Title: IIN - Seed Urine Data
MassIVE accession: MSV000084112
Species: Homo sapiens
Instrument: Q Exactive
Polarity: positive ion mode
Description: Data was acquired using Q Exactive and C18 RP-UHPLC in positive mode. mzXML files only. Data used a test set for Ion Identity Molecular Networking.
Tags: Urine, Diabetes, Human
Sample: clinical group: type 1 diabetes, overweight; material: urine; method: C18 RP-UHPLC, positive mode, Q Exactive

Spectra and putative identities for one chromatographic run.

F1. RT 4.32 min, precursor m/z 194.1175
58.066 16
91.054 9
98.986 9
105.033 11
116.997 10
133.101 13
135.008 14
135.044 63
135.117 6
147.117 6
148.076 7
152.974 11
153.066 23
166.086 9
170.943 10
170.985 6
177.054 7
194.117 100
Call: Ion formula C11H16NO2+; adduct and structure open. (p = 0.96).
Peaks: 194.117 = C11H16NO2+ precursor; 166.086 = C9H12NO2+; 148.076 = C9H10NO+; 135.117 = C10H15+; 135.044 = C8H7O2+; 133.101 = C10H13+; 105.033 = C7H5O+; 91.054 = C7H7+; 58.066 = C3H8N+

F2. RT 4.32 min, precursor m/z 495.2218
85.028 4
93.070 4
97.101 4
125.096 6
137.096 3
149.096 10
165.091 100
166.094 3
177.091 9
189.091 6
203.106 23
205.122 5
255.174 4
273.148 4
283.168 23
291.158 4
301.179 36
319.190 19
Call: Ion formula C25H35O10+; adduct and structure open. (p = 0.94).
Peaks: 319.190 = C19H27O4+; 301.179 = C19H25O3+; 283.168 = C19H23O2+; 273.148 = C17H21O3+; 255.174 = C18H23O+; 205.122 = C13H17O2+; 203.106 = C13H15O2+; 189.091 = C12H13O2+; 177.091 = C11H13O2+; 165.091 = C10H13O2+; 149.096 = C10H13O+; 125.096 = C8H13O+; 97.101 = C7H13+; 85.028 = C4H5O2+

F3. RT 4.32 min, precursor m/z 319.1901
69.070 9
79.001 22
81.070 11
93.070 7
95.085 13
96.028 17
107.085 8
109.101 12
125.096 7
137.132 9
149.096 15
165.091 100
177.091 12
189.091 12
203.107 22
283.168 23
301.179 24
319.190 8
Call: Ion formula C19H27O4+; adduct and structure open. (p = 1.00).
Peaks: 319.190 = C19H27O4+ precursor; 301.179 = C19H25O3+; 283.168 = C19H23O2+; 203.107 = C13H15O2+; 189.091 = C12H13O2+; 177.091 = C11H13O2+; 165.091 = C10H13O2+; 149.096 = C10H13O+; 137.132 = C10H17+; 125.096 = C8H13O+; 109.101 = C8H13+; 107.085 = C8H11+; 95.085 = C7H11+; 93.070 = C7H9+; 81.070 = C6H9+; 69.070 = C5H9+

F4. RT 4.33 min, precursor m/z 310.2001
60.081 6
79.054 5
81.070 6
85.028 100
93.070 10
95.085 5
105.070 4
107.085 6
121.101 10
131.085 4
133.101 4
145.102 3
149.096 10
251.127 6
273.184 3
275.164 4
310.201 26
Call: Level 3: CAR 10:3 | C17H27NO4 | [M+H]+. Double-bond position and branching are not determined.
Peaks: 310.201 = C17H28NO4+ precursor; 275.164 = C17H23O3+; 251.127 = C14H19O4+; 149.096 = C10H13O+; 131.085 = C10H11+; 121.101 = C9H13+; 107.085 = C8H11+; 105.070 = C8H9+; 95.085 = C7H11+; 93.070 = C7H9+; 85.028 = C4H5O2+; 81.070 = C6H9+; 79.054 = C6H7+; 60.081 = C3H10N+

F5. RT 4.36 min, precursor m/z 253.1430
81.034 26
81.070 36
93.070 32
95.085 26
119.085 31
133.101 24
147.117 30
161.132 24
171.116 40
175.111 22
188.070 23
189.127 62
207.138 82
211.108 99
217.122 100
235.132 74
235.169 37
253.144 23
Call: Ion formula C14H21O4+; adduct and structure open. (p = 1.00).
Peaks: 253.144 = C14H21O4+ precursor; 235.132 = C14H19O3+; 217.122 = C14H17O2+; 207.138 = C13H19O2+; 189.127 = C13H17O+; 175.111 = C12H15O+; 171.116 = C13H15+; 161.132 = C12H17+; 147.117 = C11H15+; 133.101 = C10H13+; 119.085 = C9H11+; 95.085 = C7H11+; 93.070 = C7H9+; 81.070 = C6H9+; 81.034 = C5H5O+

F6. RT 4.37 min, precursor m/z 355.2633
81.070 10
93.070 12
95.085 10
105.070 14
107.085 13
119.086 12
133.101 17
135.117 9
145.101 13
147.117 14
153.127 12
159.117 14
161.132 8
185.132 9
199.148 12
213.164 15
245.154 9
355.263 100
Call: Ion formula C24H35O2+; adduct and structure open. Class: Steroids and steroid derivatives. Possibly formed in the source. (p = 1.00).
Peaks: 355.263 = C24H35O2+ precursor; 245.154 = C16H21O2+; 213.164 = C16H21+; 199.148 = C15H19+; 185.132 = C14H17+; 161.132 = C12H17+; 159.117 = C12H15+; 153.127 = C10H17O+; 147.117 = C11H15+; 145.101 = C11H13+; 135.117 = C10H15+; 133.101 = C10H13+; 119.086 = C9H11+; 107.085 = C8H11+; 105.070 = C8H9+; 95.085 = C7H11+; 93.070 = C7H9+; 81.070 = C6H9+

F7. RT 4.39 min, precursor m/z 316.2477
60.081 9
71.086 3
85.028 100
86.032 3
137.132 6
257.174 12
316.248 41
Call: C17H33NO4, seen as [M+H]+: CAR 10:0. (acylcarnitine).
Peaks: 316.248 = C17H34NO4+ precursor; 257.174 = C14H25O4+; 85.028 = C4H5O2+; 71.086 = C5H11+; 60.081 = C3H10N+

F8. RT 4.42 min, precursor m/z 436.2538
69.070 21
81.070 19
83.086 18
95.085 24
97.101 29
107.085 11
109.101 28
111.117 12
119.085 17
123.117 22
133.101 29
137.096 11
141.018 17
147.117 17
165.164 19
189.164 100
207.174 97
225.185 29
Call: Ion C20H38NO9+, likely [M+NH4]+ of C20H34O9; structure open. (p = 0.95).
Peaks: 225.185 = C14H25O2+; 207.174 = C14H23O+; 189.164 = C14H21+; 165.164 = C12H21+; 147.117 = C11H15+; 141.018 = C6H5O4+; 137.096 = C9H13O+; 133.101 = C10H13+; 123.117 = C9H15+; 119.085 = C9H11+; 111.117 = C8H15+; 109.101 = C8H13+; 107.085 = C8H11+; 97.101 = C7H13+; 95.085 = C7H11+; 83.086 = C6H11+; 81.070 = C6H9+; 69.070 = C5H9+

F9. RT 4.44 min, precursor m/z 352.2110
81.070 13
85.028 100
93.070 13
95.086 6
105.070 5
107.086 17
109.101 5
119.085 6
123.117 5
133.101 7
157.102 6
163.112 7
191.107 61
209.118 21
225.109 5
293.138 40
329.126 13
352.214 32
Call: Ion formula C19H30NO5+; adduct and structure open. (p = 0.98).
Peaks: 352.214 = C19H30NO5+ precursor; 293.138 = C16H21O5+; 209.118 = C12H17O3+; 191.107 = C12H15O2+; 163.112 = C11H15O+; 157.102 = C12H13+; 133.101 = C10H13+; 123.117 = C9H15+; 119.085 = C9H11+; 109.101 = C8H13+; 107.086 = C8H11+; 105.070 = C8H9+; 95.086 = C7H11+; 93.070 = C7H9+; 85.028 = C4H5O2+; 81.070 = C6H9+

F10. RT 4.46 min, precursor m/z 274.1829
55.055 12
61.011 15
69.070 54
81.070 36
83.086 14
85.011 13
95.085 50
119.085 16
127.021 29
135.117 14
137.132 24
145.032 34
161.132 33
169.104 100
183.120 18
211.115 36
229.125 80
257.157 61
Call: Ion formula C14H28NO2S+; adduct and structure open. (p = 0.93).
Peaks: 257.157 = C14H25O2S+; 229.125 = C12H21O2S+; 211.115 = C12H19OS+; 183.120 = C11H19S+; 169.104 = C10H17S+; 161.132 = C12H17+; 145.032 = C6H9O2S+; 137.132 = C10H17+; 135.117 = C10H15+; 127.021 = C6H7OS+; 119.085 = C9H11+; 95.085 = C7H11+; 85.011 = C4H5S+; 83.086 = C6H11+; 81.070 = C6H9+; 69.070 = C5H9+; 61.011 = C2H5S+; 55.055 = C4H7+

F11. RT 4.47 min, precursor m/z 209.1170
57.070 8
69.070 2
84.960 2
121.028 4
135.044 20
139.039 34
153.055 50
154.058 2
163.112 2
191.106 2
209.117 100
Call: Ion formula C12H17O3+; adduct and structure open. (p = 1.00).
Peaks: 209.117 = C12H17O3+ precursor; 191.106 = C12H15O2+; 153.055 = C8H9O3+; 139.039 = C7H7O3+; 135.044 = C8H7O2+; 121.028 = C7H5O2+; 57.070 = C4H9+

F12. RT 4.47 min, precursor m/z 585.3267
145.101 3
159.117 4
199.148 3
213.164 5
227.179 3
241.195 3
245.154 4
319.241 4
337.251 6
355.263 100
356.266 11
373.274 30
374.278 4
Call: Ion C30H49O11+, likely [M+H]+ of C30H48O11; structure open. Class: Steroids and steroid derivatives. (p = 0.71).
Peaks: 373.274 = C24H37O3+; 355.263 = C24H35O2+; 245.154 = C16H21O2+; 213.164 = C16H21+
Possible structures for C30H48O11 [M+H]+ (probability): 8% hyocholate 6-O-(beta-glucuronate), CC(CCC(=O)O)C1CCC2C3C(O)C(OC4OC(C(=O)O)C(O)C(O)C4O)C4CC(O)CCC4(C)C3CCC12C; 6% CC(CCC(=O)O)C1CCC2C3C(OC4OC(C(=O)O)C(O)C(O)C4O)C(O)C4CC(O)CCC4(C)C3CCC12C; 86% other

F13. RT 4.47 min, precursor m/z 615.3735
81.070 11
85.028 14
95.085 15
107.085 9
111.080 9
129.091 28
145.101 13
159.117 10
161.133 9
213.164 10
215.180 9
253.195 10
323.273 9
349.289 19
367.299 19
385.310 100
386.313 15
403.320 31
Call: Ion C32H55O11+, likely [M+H]+ of C32H54O11; structure open. Class: Steroids and steroid derivatives. (p = 0.92).
Peaks: 403.320 = C26H43O3+; 385.310 = C26H41O2+; 323.273 = C24H35+; 253.195 = C19H25+; 215.180 = C16H23+; 213.164 = C16H21+; 161.133 = C12H17+; 159.117 = C12H15+; 145.101 = C11H13+; 129.091 = C7H13O2+; 111.080 = C7H11O+; 107.085 = C8H11+; 95.085 = C7H11+; 85.028 = C4H5O2+; 81.070 = C6H9+

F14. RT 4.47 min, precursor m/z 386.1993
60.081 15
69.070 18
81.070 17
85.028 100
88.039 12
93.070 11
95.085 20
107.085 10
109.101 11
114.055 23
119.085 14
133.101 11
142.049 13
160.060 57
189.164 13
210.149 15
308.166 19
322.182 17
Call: Best ion formula, uncertain: C19H32NO5S+. (p = 0.81).
Peaks: 322.182 = C18H28NO2S+; 308.166 = C17H26NO2S+; 210.149 = C12H20NO2+; 189.164 = C14H21+; 160.060 = C6H10NO4+; 142.049 = C6H8NO3+; 133.101 = C10H13+; 119.085 = C9H11+; 114.055 = C5H8NO2+; 109.101 = C8H13+; 107.085 = C8H11+; 95.085 = C7H11+; 93.070 = C7H9+; 88.039 = C3H6NO2+; 85.028 = C4H5O2+; 81.070 = C6H9+; 69.070 = C5H9+; 60.081 = C3H10N+

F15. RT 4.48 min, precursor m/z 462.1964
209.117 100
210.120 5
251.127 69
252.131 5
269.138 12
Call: Ion C20H32NO11+, likely [M+NH4]+ of C20H28O11; structure open. (p = 0.99).
Peaks: 269.138 = C14H21O5+; 251.127 = C14H19O4+; 209.117 = C12H17O3+

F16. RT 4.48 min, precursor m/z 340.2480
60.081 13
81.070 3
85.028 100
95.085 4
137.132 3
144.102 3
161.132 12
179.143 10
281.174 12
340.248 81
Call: Lipid: CAR 12:2 (C19H33NO4, [M+H]+).
Peaks: 340.248 = C19H34NO4+ precursor; 281.174 = C16H25O4+; 179.143 = C12H19O+; 161.132 = C12H17+; 95.085 = C7H11+; 85.028 = C4H5O2+; 60.081 = C3H10N+

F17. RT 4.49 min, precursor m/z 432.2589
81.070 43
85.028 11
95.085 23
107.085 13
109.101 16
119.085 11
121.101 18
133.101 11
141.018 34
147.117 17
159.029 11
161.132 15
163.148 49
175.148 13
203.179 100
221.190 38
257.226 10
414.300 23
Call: Ion C21H38NO8+, likely [M+NH4]+ of C21H34O8; structure open. (p = 0.92).
Peaks: 257.226 = C19H29+; 221.190 = C15H25O+; 203.179 = C15H23+; 175.148 = C13H19+; 163.148 = C12H19+; 161.132 = C12H17+; 159.029 = C6H7O5+; 147.117 = C11H15+; 141.018 = C6H5O4+; 133.101 = C10H13+; 121.101 = C9H13+; 119.085 = C9H11+; 109.101 = C8H13+; 107.085 = C8H11+; 95.085 = C7H11+; 85.028 = C4H5O2+; 81.070 = C6H9+

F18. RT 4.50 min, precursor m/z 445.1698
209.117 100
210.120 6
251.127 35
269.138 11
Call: Ion C20H29O11+, likely [M+H]+ of C20H28O11; structure open. (p = 0.90).
Peaks: 269.138 = C14H21O5+; 251.127 = C14H19O4+; 209.117 = C12H17O3+
Possible structures for C20H28O11 [M+H]+ (probability): 11% CCCCCc1oc(CCC(=O)OC2OC(C(=O)O)C(O)C(O)C2O)c(C(=O)O)c1C (in silico); 89% other

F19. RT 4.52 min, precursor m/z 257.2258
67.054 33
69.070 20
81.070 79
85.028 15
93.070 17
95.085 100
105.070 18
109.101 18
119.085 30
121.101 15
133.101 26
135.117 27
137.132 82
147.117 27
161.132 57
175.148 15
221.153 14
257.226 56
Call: Ion formula C19H29+; adduct and structure open. (p = 0.96).
Peaks: 257.226 = C19H29+ precursor; 175.148 = C13H19+; 161.132 = C12H17+; 147.117 = C11H15+; 137.132 = C10H17+; 135.117 = C10H15+; 133.101 = C10H13+; 121.101 = C9H13+; 119.085 = C9H11+; 109.101 = C8H13+; 105.070 = C8H9+; 95.085 = C7H11+; 93.070 = C7H9+; 81.070 = C6H9+; 69.070 = C5H9+; 67.054 = C5H7+

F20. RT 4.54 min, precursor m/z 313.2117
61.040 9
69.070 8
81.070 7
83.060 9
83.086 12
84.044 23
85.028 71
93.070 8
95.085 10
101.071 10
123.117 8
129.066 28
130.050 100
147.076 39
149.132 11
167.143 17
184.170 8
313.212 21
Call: Ion formula C16H29N2O4+; adduct and structure open. Class: Carboxylic acids and derivatives. (p = 1.00).
Peaks: 313.212 = C16H29N2O4+ precursor; 184.170 = C11H22NO+; 167.143 = C11H19O+; 149.132 = C11H17+; 147.076 = C5H11N2O3+; 130.050 = C5H8NO3+; 129.066 = C5H9N2O2+; 123.117 = C9H15+; 101.071 = C4H9N2O+; 95.085 = C7H11+; 93.070 = C7H9+; 85.028 = C4H5O2+; 84.044 = C4H6NO+; 83.086 = C6H11+; 83.060 = C4H7N2+; 81.070 = C6H9+; 69.070 = C5H9+

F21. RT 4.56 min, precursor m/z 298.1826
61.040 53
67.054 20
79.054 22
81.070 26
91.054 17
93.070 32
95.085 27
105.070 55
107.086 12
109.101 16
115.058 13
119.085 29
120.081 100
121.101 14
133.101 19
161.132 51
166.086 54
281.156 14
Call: Level 4: C16H28NO2S+.
Peaks: 281.156 = C16H25O2S+; 166.086 = C9H12NO2+; 161.132 = C12H17+; 133.101 = C10H13+; 121.101 = C9H13+; 120.081 = C8H10N+; 119.085 = C9H11+; 115.058 = C6H11S+; 109.101 = C8H13+; 107.086 = C8H11+; 105.070 = C8H9+; 95.085 = C7H11+; 93.070 = C7H9+; 91.054 = C7H7+; 81.070 = C6H9+; 79.054 = C6H7+; 67.054 = C5H7+

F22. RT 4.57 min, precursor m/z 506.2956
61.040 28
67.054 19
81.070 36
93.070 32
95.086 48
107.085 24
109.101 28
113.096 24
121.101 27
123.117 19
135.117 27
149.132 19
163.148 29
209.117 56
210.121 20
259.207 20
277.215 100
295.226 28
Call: Ion C24H44NO10+, likely [M+NH4]+ of C24H40O10; structure open. (p = 0.93).
Peaks: 295.226 = C18H31O3+; 277.215 = C18H29O2+; 209.117 = C12H17O3+; 163.148 = C12H19+; 149.132 = C11H17+; 135.117 = C10H15+; 123.117 = C9H15+; 121.101 = C9H13+; 113.096 = C7H13O+; 109.101 = C8H13+; 107.085 = C8H11+; 95.086 = C7H11+; 93.070 = C7H9+; 81.070 = C6H9+; 67.054 = C5H7+

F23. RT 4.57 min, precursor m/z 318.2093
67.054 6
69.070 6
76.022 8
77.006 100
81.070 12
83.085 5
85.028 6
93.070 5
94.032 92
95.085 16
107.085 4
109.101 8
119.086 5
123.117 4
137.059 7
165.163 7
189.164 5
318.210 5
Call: Ion formula C16H32NO3S+; adduct and structure open. (p = 0.96).
Peaks: 318.210 = C16H32NO3S+ precursor; 189.164 = C14H21+; 165.163 = C12H21+; 137.059 = C8H9O2+; 123.117 = C9H15+; 119.086 = C9H11+; 109.101 = C8H13+; 107.085 = C8H11+; 95.085 = C7H11+; 94.032 = C2H8NOS+; 93.070 = C7H9+; 85.028 = C4H5O2+; 83.085 = C6H11+; 81.070 = C6H9+; 77.006 = C2H5OS+; 76.022 = C2H6NS+; 69.070 = C5H9+; 67.054 = C5H7+

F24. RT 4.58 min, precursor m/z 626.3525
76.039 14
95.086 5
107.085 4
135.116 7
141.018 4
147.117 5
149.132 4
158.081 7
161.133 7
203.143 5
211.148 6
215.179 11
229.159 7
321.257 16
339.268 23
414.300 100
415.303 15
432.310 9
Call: Ion C32H52NO11+, likely [M+H]+ of C32H51NO11; structure open. Class: Steroids and steroid derivatives. (p = 0.97).
Peaks: 432.310 = C26H42NO4+; 414.300 = C26H40NO3+; 339.268 = C24H35O+; 321.257 = C24H33+; 229.159 = C16H21O+; 215.179 = C16H23+; 211.148 = C16H19+; 203.143 = C14H19O+; 161.133 = C12H17+; 158.081 = C7H12NO3+; 149.132 = C11H17+; 147.117 = C11H15+; 141.018 = C6H5O4+; 135.116 = C10H15+; 107.085 = C8H11+; 95.086 = C7H11+; 76.039 = C2H6NO2+
Possible structures for C32H51NO11 [M+H]+ (probability): 17% Glycochenodeoxycholic acid 3-glucuronide, CC(CCC(=O)NCC(=O)O)C1CCC2C3C(O)CC4CC(OC5OC(C(=O)O)C(O)C(O)C5O)CCC4(C)C3CCC12C; 12% CC(CCC(=O)NCC(=O)O)C1CCC2C3CCC4CC(OC5OC(C(=O)O)C(O)C(O)C5O)CCC4(C)C3CC(O)C12C (in silico); 71% other

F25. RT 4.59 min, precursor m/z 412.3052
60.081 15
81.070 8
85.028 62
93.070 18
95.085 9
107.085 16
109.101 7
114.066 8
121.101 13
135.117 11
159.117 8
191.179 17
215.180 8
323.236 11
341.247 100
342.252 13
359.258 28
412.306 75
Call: Level 3: CAR 16:2;O | C23H41NO5 | [M+H]+.
Peaks: 412.306 = C23H42NO5+ precursor; 359.258 = C23H35O3+; 341.247 = C23H33O2+; 323.236 = C23H31O+; 215.180 = C16H23+; 191.179 = C14H23+; 159.117 = C12H15+; 135.117 = C10H15+; 121.101 = C9H13+; 109.101 = C8H13+; 107.085 = C8H11+; 95.085 = C7H11+; 93.070 = C7H9+; 85.028 = C4H5O2+; 81.070 = C6H9+; 60.081 = C3H10N+

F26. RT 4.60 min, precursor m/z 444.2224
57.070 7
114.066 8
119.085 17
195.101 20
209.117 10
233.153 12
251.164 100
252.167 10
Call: Ion C21H34NO9+, likely [M+NH4]+ of C21H30O9; structure open. Class: Organooxygen compounds. (p = 0.97).
Peaks: 251.164 = C15H23O3+; 233.153 = C15H21O2+; 209.117 = C12H17O3+; 195.101 = C11H15O3+; 119.085 = C9H11+; 57.070 = C4H9+
Possible structures for C21H30O9 [M+NH4]+ (probability): 9% CC(C)(C)c1cc(C(=O)OC2OC(C(=O)O)C(O)C(O)C2O)cc(C(C)(C)C)c1O (in silico); 3% CC(C)(C)c1cc(C(=O)O)cc(C(C)(C)C)c1OC1OC(C(=O)O)C(O)C(O)C1O (in silico); 88% other

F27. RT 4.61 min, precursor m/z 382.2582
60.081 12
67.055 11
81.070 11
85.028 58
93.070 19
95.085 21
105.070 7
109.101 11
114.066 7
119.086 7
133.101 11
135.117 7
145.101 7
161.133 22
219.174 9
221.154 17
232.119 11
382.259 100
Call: [M+H]+ of CAR 14:3;O, C21H35NO5 (rule-based lipid annotation).
Peaks: 382.259 = C21H36NO5+ precursor; 232.119 = C10H18NO5+; 221.154 = C14H21O2+; 219.174 = C15H23O+; 161.133 = C12H17+; 145.101 = C11H13+; 135.117 = C10H15+; 133.101 = C10H13+; 119.086 = C9H11+; 109.101 = C8H13+; 105.070 = C8H9+; 95.085 = C7H11+; 93.070 = C7H9+; 85.028 = C4H5O2+; 81.070 = C6H9+; 67.055 = C5H7+; 60.081 = C3H10N+

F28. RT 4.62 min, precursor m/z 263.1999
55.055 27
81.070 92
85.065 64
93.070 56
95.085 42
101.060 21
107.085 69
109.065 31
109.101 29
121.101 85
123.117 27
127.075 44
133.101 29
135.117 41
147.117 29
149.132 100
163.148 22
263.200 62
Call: Ion formula C17H27O2+; adduct and structure open. (p = 1.00).
Peaks: 263.200 = C17H27O2+ precursor; 163.148 = C12H19+; 149.132 = C11H17+; 147.117 = C11H15+; 135.117 = C10H15+; 133.101 = C10H13+; 127.075 = C7H11O2+; 123.117 = C9H15+; 121.101 = C9H13+; 109.101 = C8H13+; 109.065 = C7H9O+; 107.085 = C8H11+; 101.060 = C5H9O2+; 95.085 = C7H11+; 93.070 = C7H9+; 85.065 = C5H9O+; 81.070 = C6H9+; 55.055 = C4H7+

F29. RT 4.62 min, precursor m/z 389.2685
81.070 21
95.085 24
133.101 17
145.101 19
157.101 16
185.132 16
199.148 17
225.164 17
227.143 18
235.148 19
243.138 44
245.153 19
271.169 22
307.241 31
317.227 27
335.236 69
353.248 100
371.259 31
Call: Ion formula C24H37O4+; adduct and structure open. Class: Steroids and steroid derivatives. (p = 1.00).
Peaks: 353.248 = C24H33O2+; 335.236 = C24H31O+; 317.227 = C24H29+; 307.241 = C23H31+; 271.169 = C18H23O2+; 245.153 = C16H21O2+; 243.138 = C16H19O2+; 227.143 = C16H19O+; 225.164 = C17H21+; 199.148 = C15H19+; 185.132 = C14H17+; 157.101 = C12H13+; 145.101 = C11H13+; 133.101 = C10H13+; 95.085 = C7H11+; 81.070 = C6H9+
